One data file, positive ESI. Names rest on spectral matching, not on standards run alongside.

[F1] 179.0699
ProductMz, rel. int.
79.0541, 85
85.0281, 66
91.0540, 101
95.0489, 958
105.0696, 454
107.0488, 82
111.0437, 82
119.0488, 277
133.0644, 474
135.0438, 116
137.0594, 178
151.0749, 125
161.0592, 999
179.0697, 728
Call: The ion is C10H11O3+. (p = 1.00). RT = 131 s.
Annotated peaks: 179.0697 precursor; 161.0592 C10H9O2+; 151.0749 C9H11O2+; 137.0594 C8H9O2+; 135.0438 C8H7O2+; 133.0644 C9H9O+; 119.0488 C8H7O+; 111.0437 C6H7O2+; 107.0488 C7H7O+; 105.0696 C8H9+; 95.0489 C6H7O+; 91.0540 C7H7+; 85.0281 C4H5O2+; 79.0541 C6H7+

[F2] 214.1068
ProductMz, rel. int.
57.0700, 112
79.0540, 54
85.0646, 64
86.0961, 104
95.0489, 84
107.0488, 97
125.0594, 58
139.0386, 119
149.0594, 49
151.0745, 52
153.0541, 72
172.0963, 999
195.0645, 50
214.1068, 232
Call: The ion is C10H16NO4+. (p = 1.00). RT = 116 s.
Annotated peaks: 214.1068 precursor; 172.0963 C8H14NO3+; 153.0541 C8H9O3+; 151.0745 C9H11O2+; 149.0594 C9H9O2+; 139.0386 C7H7O3+; 125.0594 C7H9O2+; 107.0488 C7H7O+; 95.0489 C6H7O+; 86.0961 C5H12N+; 85.0646 C5H9O+; 79.0540 C6H7+; 57.0700 C4H9+

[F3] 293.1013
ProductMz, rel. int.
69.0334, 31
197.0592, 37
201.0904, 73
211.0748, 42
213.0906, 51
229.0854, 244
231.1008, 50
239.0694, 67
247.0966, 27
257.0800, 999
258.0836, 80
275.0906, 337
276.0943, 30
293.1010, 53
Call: C15H16O6, seen as [M+H]+. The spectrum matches Altenuene, COc1cc(O)c2c(c1)C1=CC(O)C(O)CC1(C)OC2=O (MSI level 2). Compound class: Benzopyrans. RT = 121 s.
Annotated peaks: 293.1010 precursor; 275.0906 C15H15O5+; 257.0800 C15H13O4+; 239.0694 C15H11O3+; 231.1008 C14H15O3+; 229.0854 C14H13O3+; 213.0906 C14H13O2+; 211.0748 C14H11O2+; 201.0904 C13H13O2+; 197.0592 C13H9O2+; 69.0334 C4H5O+

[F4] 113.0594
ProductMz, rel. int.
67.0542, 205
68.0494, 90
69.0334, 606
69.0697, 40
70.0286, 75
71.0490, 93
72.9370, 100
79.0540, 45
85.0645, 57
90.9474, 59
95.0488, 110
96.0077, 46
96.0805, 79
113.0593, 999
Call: The ion is C6H9O2+. (p = 1.00). RT = 123 s.
Annotated peaks: 113.0593 precursor; 95.0488 C6H7O+; 85.0645 C5H9O+; 71.0490 C4H7O+; 69.0697 C5H9+; 69.0334 C4H5O+; 67.0542 C5H7+
Possible structures for C6H10O3 [M+H-H2O]+ (probability): (Hydroxyethyl)methacrylate, C=C(C)C(=O)OCCO, p=0.14; none of these, p=0.86

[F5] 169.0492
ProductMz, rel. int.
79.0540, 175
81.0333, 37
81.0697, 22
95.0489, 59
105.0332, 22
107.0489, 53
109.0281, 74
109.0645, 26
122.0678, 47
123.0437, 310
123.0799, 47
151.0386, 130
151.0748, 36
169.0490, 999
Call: The ion is C8H9O4+. (p = 1.00). RT = 130 s.
Annotated peaks: 169.0490 precursor; 151.0386 C8H7O3+; 123.0437 C7H7O2+; 109.0281 C6H5O2+; 107.0489 C7H7O+; 105.0332 C7H5O+; 95.0489 C6H7O+; 81.0697 C6H9+; 81.0333 C5H5O+; 79.0540 C6H7+

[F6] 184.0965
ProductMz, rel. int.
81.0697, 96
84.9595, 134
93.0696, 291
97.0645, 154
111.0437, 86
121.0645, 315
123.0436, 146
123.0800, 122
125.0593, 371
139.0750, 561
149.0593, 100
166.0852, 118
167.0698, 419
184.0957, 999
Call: Likely formula C9H13NO3 ([M+H]+, ion C9H14NO3+). (p = 0.91). RT = 115 s.
Annotated peaks: 184.0957 precursor; 167.0698 C9H11O3+; 166.0852 C9H12NO2+; 149.0593 C9H9O2+; 139.0750 C8H11O2+; 125.0593 C7H9O2+; 123.0800 C8H11O+; 123.0436 C7H7O2+; 121.0645 C8H9O+; 111.0437 C6H7O2+; 97.0645 C6H9O+; 93.0696 C7H9+; 81.0697 C6H9+
Possible structures for C9H13NO3 [M+H]+ (probability): 3-Aipta, CC(=O)C1=C(O)C(C(C)C)NC1=O, p=0.20; none of these, p=0.80

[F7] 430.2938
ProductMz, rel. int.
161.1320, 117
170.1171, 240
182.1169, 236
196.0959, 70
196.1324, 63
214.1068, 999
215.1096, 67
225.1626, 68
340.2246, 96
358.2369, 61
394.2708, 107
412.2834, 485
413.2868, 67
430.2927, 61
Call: Level 2: C26H39NO4 | [M+H]+ | C12C(C)CC(C)CC1C=CC(C1(C)OC1C)C2C(=O)c1c(O)c(C(C)CC)n(C)c1O. RT = 129 s.
Annotated peaks: 430.2927 precursor; 412.2834 C26H38NO3+; 358.2369 C22H32NO3+ from *C1C=CC2CC(C)CC(C)C2C1C(=O)c1c(O)c(C(C)CC)n(C)c1O; 225.1626 C17H21+; 214.1068 C10H16NO4+; 196.1324 C11H18NO2+; 196.0959 C10H14NO3+ from *C(=O)c1c(O)c(C(C)CC)n(C)c1O; 182.1169 C10H16NO2+; 170.1171 C9H16NO2+ from *c1c(O)c(C(C)CC)n(C)c1O; 161.1320 C12H17+

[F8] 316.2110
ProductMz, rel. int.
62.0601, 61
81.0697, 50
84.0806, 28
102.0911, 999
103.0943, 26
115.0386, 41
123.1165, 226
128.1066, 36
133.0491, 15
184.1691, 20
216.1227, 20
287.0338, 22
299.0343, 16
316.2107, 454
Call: Likely formula C16H29NO5 ([M+H]+, ion C16H30NO5+). Class: Fatty Acyls. (p = 0.91). RT = 117 s.
Annotated peaks: 316.2107 precursor; 123.1165 C9H15+; 115.0386 C5H7O3+; 102.0911 C5H12NO+; 81.0697 C6H9+; 62.0601 C2H8NO+
Possible structures for C16H29NO5 [M+H]+ (probability): COC(=O)CCC(=O)OCCN1C(C)(C)CC(O)CC1(C)C, p=0.11; CC1(C)CC(OC(=O)CCCC(=O)O)CC(C)(C)N1CCO (in silico), p=0.03; COC(=O)CCC(=O)OC1CC(C)(C)N(CCO)C(C)(C)C1 (in silico), p=0.03; none of these, p=0.83

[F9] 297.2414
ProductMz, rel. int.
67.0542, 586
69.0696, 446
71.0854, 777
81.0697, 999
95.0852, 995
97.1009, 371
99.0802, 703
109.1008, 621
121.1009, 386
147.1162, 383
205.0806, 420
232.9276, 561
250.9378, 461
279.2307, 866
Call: The ion is C18H33O3+. (p = 1.00). RT = 113 s.
Annotated peaks: 279.2307 C18H31O2+; 147.1162 C11H15+; 121.1009 C9H13+; 109.1008 C8H13+; 99.0802 C6H11O+; 97.1009 C7H13+; 95.0852 C7H11+; 81.0697 C6H9+; 71.0854 C5H11+; 69.0696 C5H9+; 67.0542 C5H7+

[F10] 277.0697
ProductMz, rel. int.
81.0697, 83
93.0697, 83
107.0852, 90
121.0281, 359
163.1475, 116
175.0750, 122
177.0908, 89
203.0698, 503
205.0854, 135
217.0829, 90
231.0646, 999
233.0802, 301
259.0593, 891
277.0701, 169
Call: The ion is C14H13O6+. (p = 1.00). RT = 133 s.
Annotated peaks: 277.0701 precursor; 259.0593 C14H11O5+; 233.0802 C13H13O4+; 231.0646 C13H11O4+; 205.0854 C12H13O3+; 203.0698 C12H11O3+; 177.0908 C11H13O2+; 175.0750 C11H11O2+; 121.0281 C7H5O2+; 93.0697 C7H9+; 81.0697 C6H9+

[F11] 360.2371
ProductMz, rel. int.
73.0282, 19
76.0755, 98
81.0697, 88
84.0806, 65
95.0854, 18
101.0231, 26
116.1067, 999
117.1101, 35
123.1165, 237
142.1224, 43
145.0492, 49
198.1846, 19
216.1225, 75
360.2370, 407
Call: The ion is C18H34NO6+. (p = 0.97). RT = 136 s.
Annotated peaks: 360.2370 precursor; 216.1225 C10H18NO4+; 145.0492 C6H9O4+; 142.1224 C8H16NO+; 123.1165 C9H15+; 116.1067 C6H14NO+; 84.0806 C5H10N+; 81.0697 C6H9+; 76.0755 C3H10NO+

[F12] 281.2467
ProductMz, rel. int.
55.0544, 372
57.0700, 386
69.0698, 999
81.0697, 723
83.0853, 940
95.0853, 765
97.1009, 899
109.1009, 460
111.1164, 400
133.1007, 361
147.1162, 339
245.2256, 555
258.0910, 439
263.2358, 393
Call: The ion is C18H33O2+. (p = 1.00). RT = 122 s.
Annotated peaks: 263.2358 C18H31O+; 245.2256 C18H29+; 147.1162 C11H15+; 133.1007 C10H13+; 111.1164 C8H15+; 109.1009 C8H13+; 97.1009 C7H13+; 95.0853 C7H11+; 83.0853 C6H11+; 81.0697 C6H9+; 69.0698 C5H9+; 57.0700 C4H9+; 55.0544 C4H7+

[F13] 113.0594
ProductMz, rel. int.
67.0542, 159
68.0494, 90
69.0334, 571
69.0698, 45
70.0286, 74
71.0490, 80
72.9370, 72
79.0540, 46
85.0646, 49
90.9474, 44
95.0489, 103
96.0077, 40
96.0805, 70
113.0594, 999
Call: The ion is C6H9O2+. (p = 1.00). RT = 134 s.
Annotated peaks: 113.0594 precursor; 95.0489 C6H7O+; 85.0646 C5H9O+; 71.0490 C4H7O+; 69.0698 C5H9+; 69.0334 C4H5O+; 67.0542 C5H7+
Possible structures for C6H10O3 [M+H-H2O]+ (probability): (Hydroxyethyl)methacrylate, C=C(C)C(=O)OCCO, p=0.14; none of these, p=0.86

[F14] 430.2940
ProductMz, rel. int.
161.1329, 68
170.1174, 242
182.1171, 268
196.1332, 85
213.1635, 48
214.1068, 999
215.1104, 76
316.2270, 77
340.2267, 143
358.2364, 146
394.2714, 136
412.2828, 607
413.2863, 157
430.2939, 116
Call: [M+H]+ of C26H39NO4; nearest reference O1C(C)C1(C)C1C=CC2CC(C)CC(C)C2C1C(=O)c1c(O)c(C(C)CC)n(C)c1O, or a close isomer. RT = 116 s.
Annotated peaks: 430.2939 precursor; 412.2828 C26H38NO3+; 358.2364 C22H32NO3+; 340.2267 C22H30NO2+; 316.2270 C20H30NO2+; 214.1068 C10H16NO4+; 213.1635 C16H21+; 196.1332 C11H18NO2+; 182.1171 C10H16NO2+; 170.1174 C9H16NO2+; 161.1329 C12H17+

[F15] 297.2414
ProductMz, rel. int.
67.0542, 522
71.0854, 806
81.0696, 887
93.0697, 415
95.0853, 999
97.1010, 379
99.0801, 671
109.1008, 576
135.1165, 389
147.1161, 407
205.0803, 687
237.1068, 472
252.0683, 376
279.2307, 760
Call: The ion is C18H33O3+. (p = 1.00). RT = 124 s.
Annotated peaks: 279.2307 C18H31O2+; 147.1161 C11H15+; 135.1165 C10H15+; 109.1008 C8H13+; 99.0801 C6H11O+; 97.1010 C7H13+; 95.0853 C7H11+; 93.0697 C7H9+; 81.0696 C6H9+; 71.0854 C5H11+; 67.0542 C5H7+

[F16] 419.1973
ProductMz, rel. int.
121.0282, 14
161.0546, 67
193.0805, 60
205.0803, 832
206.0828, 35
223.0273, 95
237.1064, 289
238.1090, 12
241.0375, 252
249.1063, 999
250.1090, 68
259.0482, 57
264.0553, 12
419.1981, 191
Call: Unknown. RT = 131 s

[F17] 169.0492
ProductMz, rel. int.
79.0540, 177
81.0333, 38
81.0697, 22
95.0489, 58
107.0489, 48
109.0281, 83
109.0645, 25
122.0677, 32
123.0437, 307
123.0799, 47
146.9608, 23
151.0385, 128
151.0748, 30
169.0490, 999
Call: The ion is C8H9O4+. (p = 1.00). RT = 119 s.
Annotated peaks: 169.0490 precursor; 151.0385 C8H7O3+; 123.0437 C7H7O2+; 109.0281 C6H5O2+; 107.0489 C7H7O+; 95.0489 C6H7O+; 81.0697 C6H9+; 81.0333 C5H5O+; 79.0540 C6H7+

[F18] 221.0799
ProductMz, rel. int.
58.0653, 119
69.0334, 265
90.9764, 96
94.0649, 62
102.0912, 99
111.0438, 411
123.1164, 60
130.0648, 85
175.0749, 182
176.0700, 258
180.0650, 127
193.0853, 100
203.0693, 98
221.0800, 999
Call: The ion is C12H13O4+. (p = 0.99). RT = 118 s.
Annotated peaks: 221.0800 precursor; 203.0693 C12H11O3+; 193.0853 C11H13O3+; 175.0749 C11H11O2+; 111.0438 C6H7O2+; 69.0334 C4H5O+

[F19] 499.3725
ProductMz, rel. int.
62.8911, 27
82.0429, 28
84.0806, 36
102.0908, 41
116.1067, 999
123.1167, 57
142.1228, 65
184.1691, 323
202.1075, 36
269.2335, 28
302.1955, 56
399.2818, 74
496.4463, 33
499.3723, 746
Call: Likely formula C27H50N2O6 ([M+H]+, ion C27H51N2O6+). (p = 0.93). RT = 125 s.
Annotated peaks: 499.3723 precursor; 302.1955 C15H28NO5+; 184.1691 C11H22NO+; 142.1228 C8H16NO+; 123.1167 C9H15+; 116.1067 C6H14NO+; 102.0908 C5H12NO+

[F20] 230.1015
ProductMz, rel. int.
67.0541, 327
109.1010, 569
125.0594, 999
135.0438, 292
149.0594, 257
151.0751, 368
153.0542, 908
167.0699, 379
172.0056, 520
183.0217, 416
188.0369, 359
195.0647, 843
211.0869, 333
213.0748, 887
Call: The ion is C10H16NO5+. (p = 1.00). RT = 114 s.
Annotated peaks: 213.0748 C10H13O5+; 195.0647 C10H11O4+; 167.0699 C9H11O3+; 153.0542 C8H9O3+; 151.0751 C9H11O2+; 149.0594 C9H9O2+; 135.0438 C8H7O2+; 125.0594 C7H9O2+; 109.1010 C8H13+; 67.0541 C5H7+

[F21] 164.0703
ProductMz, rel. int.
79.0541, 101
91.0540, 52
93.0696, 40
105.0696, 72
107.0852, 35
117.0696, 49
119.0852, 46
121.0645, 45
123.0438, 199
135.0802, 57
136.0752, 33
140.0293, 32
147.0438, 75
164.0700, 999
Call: Best ion formula, uncertain: C9H10NO2+. (p = 0.78). RT = 135 s.
Annotated peaks: 164.0700 precursor; 147.0438 C9H7O2+; 136.0752 C8H10NO+; 123.0438 C7H7O2+; 121.0645 C8H9O+; 105.0696 C8H9+; 93.0696 C7H9+; 91.0540 C7H7+; 79.0541 C6H7+

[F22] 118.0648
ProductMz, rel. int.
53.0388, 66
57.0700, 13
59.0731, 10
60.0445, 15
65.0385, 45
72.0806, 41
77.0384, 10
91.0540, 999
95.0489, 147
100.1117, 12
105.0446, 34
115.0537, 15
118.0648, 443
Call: The ion is C8H8N+. (p = 1.00). RT = 130 s.
Annotated peaks: 118.0648 precursor; 91.0540 C7H7+; 65.0385 C5H5+; 53.0388 C4H5+

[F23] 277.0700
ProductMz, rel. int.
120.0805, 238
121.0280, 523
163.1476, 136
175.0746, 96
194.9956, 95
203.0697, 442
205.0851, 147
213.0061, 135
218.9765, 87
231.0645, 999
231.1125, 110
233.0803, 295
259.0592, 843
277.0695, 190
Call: Formula only (level 4): C14H12O6, [M+H]+. RT = 123 s.
Annotated peaks: 277.0695 precursor; 259.0592 C14H11O5+; 233.0803 C13H13O4+; 231.0645 C13H11O4+; 205.0851 C12H13O3+; 203.0697 C12H11O3+; 175.0746 C11H11O2+; 121.0280 C7H5O2+

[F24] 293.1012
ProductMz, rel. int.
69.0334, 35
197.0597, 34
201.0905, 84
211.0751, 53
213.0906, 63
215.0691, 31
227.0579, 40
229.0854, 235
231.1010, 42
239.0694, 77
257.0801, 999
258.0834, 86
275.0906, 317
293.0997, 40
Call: Putatively Altenuene (C15H16O6, [M+H]+): COc1cc(O)c2c(c1)C1=CC(O)C(O)CC1(C)OC2=O. Belongs to Benzopyrans. RT = 132 s.
Annotated peaks: 293.0997 precursor; 275.0906 C15H15O5+; 257.0801 C15H13O4+; 239.0694 C15H11O3+; 231.1010 C14H15O3+; 229.0854 C14H13O3+; 215.0691 C13H11O3+; 213.0906 C14H13O2+; 211.0751 C14H11O2+; 201.0905 C13H13O2+; 197.0597 C13H9O2+; 69.0334 C4H5O+

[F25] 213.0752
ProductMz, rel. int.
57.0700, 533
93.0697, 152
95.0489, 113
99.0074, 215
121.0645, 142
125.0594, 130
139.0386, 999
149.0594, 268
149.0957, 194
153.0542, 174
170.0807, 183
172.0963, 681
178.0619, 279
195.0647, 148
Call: The ion is C10H13O5+. (p = 1.00). RT = 134 s.
Annotated peaks: 195.0647 C10H11O4+; 178.0619 C10H10O3+•; 153.0542 C8H9O3+; 149.0594 C9H9O2+; 139.0386 C7H7O3+; 125.0594 C7H9O2+; 121.0645 C8H9O+; 99.0074 C4H3O3+; 95.0489 C6H7O+; 93.0697 C7H9+; 57.0700 C4H9+

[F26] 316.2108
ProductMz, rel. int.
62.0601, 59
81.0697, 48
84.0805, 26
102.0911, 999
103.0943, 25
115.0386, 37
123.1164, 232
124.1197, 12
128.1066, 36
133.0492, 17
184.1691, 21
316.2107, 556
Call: Likely formula C16H29NO5 ([M+H]+, ion C16H30NO5+). Class: Fatty Acyls. (p = 0.92). RT = 128 s.
Annotated peaks: 316.2107 precursor; 123.1164 C9H15+; 102.0911 C5H12NO+; 81.0697 C6H9+; 62.0601 C2H8NO+
Possible structures for C16H29NO5 [M+H]+ (probability): COC(=O)CCC(=O)OCCN1C(C)(C)CC(O)CC1(C)C, p=0.11; CC1(C)CC(OC(=O)CCCC(=O)O)CC(C)(C)N1CCO (in silico), p=0.03; COC(=O)CCC(=O)OC1CC(C)(C)N(CCO)C(C)(C)C1 (in silico), p=0.03; none of these, p=0.83

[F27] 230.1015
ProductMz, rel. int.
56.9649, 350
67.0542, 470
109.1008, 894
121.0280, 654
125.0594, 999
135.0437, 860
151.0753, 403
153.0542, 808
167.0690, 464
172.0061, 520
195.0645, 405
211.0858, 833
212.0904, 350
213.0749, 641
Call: The ion is C10H16NO5+. (p = 1.00). RT = 125 s.
Annotated peaks: 213.0749 C10H13O5+; 195.0645 C10H11O4+; 167.0690 C9H11O3+; 153.0542 C8H9O3+; 151.0753 C9H11O2+; 135.0437 C8H7O2+; 125.0594 C7H9O2+; 121.0280 C7H5O2+; 109.1008 C8H13+; 67.0542 C5H7+

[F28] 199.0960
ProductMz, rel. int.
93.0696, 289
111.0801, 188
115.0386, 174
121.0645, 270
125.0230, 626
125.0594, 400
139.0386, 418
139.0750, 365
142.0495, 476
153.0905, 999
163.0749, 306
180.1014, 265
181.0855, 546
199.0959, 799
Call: Likely formula C10H14O4 ([M+H]+, ion C10H15O4+). (p = 0.96). RT = 129 s.
Annotated peaks: 199.0959 precursor; 181.0855 C10H13O3+; 163.0749 C10H11O2+; 153.0905 C9H13O2+; 139.0750 C8H11O2+; 139.0386 C7H7O3+; 125.0594 C7H9O2+; 125.0230 C6H5O3+; 121.0645 C8H9O+; 115.0386 C5H7O3+; 111.0801 C7H11O+; 93.0696 C7H9+

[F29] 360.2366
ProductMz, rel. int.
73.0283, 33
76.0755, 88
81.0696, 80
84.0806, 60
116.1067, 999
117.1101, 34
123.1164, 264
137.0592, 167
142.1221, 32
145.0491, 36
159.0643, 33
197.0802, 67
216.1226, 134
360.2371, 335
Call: Likely formula C18H33NO6 ([M+H]+, ion C18H34NO6+). (p = 0.93). RT = 125 s.
Annotated peaks: 360.2371 precursor; 216.1226 C10H18NO4+; 197.0802 C10H13O4+; 137.0592 C8H9O2+; 123.1164 C9H15+; 116.1067 C6H14NO+; 84.0806 C5H10N+; 81.0696 C6H9+; 76.0755 C3H10NO+

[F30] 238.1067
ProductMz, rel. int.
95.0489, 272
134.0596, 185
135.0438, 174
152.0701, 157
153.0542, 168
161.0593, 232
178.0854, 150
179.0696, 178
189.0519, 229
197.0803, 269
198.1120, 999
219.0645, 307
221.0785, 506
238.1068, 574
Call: The ion is C12H16NO4+. (p = 0.99). RT = 134 s.
Annotated peaks: 238.1068 precursor; 197.0803 C10H13O4+; 179.0696 C10H11O3+; 178.0854 C10H12NO2+; 161.0593 C10H9O2+; 153.0542 C8H9O3+; 152.0701 C8H10NO2+; 135.0438 C8H7O2+; 134.0596 C8H8NO+; 95.0489 C6H7O+

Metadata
Source: Alternaria
Mass spectrometer: Q Exactive
Study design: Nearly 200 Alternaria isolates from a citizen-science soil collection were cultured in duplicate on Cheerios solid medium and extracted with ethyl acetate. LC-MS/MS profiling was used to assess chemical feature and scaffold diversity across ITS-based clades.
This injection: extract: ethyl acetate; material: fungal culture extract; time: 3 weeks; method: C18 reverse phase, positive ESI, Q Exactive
Title: Chemical and Genetic Fungal Diversity
Tags: LCMS, ALTERNARIA
